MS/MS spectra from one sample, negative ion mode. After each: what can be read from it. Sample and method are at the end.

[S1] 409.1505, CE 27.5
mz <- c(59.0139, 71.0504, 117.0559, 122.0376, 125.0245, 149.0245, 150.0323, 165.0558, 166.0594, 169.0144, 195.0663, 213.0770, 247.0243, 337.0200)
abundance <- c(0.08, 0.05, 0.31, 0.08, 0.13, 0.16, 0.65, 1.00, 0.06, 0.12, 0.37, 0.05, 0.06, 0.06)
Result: C20H25O9-; most likely C20H26O9 as [M-H]-. No structure assigned.
Candidates for C20H26O9 [M-H]-, with the chance of each: COc1cc(C(O)C(CO)Oc2ccc(C(O)C(O)CO)cc2OC)ccc1O 49% | none of these 51%
Assigned peaks: 59.0139 C2H3O2- | 71.0504 C4H7O- | 117.0559 C5H9O3- | 125.0245 C6H5O3- | 149.0245 C8H5O3- | 150.0323 C8H6O3-• | 165.0558 C9H9O3- | 169.0144 C7H5O5- | 195.0663 C10H11O4- | 213.0770 C10H13O5- | 247.0243 C12H7O6-

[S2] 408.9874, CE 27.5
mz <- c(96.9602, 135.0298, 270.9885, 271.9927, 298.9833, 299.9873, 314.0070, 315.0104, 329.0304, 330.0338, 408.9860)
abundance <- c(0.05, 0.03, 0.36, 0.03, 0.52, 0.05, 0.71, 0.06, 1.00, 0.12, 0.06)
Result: C16H9O11S-; most likely C16H10O11S as [M-H]-. No structure assigned.
Assigned peaks: 96.9602 HO4S- | 329.0304 C16H9O8- loss of SO3 | 408.9860 precursor

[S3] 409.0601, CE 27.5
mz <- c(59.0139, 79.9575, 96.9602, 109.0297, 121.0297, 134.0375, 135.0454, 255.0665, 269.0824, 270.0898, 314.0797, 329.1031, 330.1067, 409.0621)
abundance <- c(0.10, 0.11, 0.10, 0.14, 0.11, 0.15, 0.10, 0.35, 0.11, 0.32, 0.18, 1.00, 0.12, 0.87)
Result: Ion formula probably C18H17O9S-.
Assigned peaks: 59.0139 C2H3O2- | 96.9602 HO4S- | 109.0297 C6H5O2- | 121.0297 C7H5O2- | 134.0375 C8H6O2-• | 135.0454 C8H7O2- | 255.0665 C15H11O4- | 269.0824 C16H13O4- | 270.0898 C16H14O4-• | 314.0797 C17H14O6-• | 329.1031 C18H17O6- loss of SO3 | 409.0621 precursor

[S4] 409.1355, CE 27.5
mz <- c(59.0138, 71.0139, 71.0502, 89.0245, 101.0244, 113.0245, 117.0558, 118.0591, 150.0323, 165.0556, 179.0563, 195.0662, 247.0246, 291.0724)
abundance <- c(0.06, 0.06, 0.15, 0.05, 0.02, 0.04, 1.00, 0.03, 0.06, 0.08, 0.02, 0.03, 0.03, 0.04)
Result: Ion formula probably C16H25O12-.
Assigned peaks: 59.0138 C2H3O2- | 71.0139 C3H3O2- | 71.0502 C4H7O- | 89.0245 C3H5O3- | 117.0558 C5H9O3- | 165.0556 C9H9O3- | 291.0724 C11H15O9-

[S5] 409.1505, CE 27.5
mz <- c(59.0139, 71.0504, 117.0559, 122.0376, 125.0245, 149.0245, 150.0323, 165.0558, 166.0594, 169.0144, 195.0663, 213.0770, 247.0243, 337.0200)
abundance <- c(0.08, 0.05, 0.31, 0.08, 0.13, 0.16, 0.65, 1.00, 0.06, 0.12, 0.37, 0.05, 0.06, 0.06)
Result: C20H25O9-; most likely C20H26O9 as [M-H]-. No structure assigned.
Candidates for C20H26O9 [M-H]-, with the chance of each: COc1cc(C(O)C(CO)Oc2ccc(C(O)C(O)CO)cc2OC)ccc1O 49% | none of these 51%
Assigned peaks: 59.0139 C2H3O2- | 71.0504 C4H7O- | 117.0559 C5H9O3- | 125.0245 C6H5O3- | 149.0245 C8H5O3- | 150.0323 C8H6O3-• | 165.0558 C9H9O3- | 169.0144 C7H5O5- | 195.0663 C10H11O4- | 213.0770 C10H13O5- | 247.0243 C12H7O6-

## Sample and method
Species named by the depositors: Syzygium hancei
Mass spectrometer: Q Exactive
Project: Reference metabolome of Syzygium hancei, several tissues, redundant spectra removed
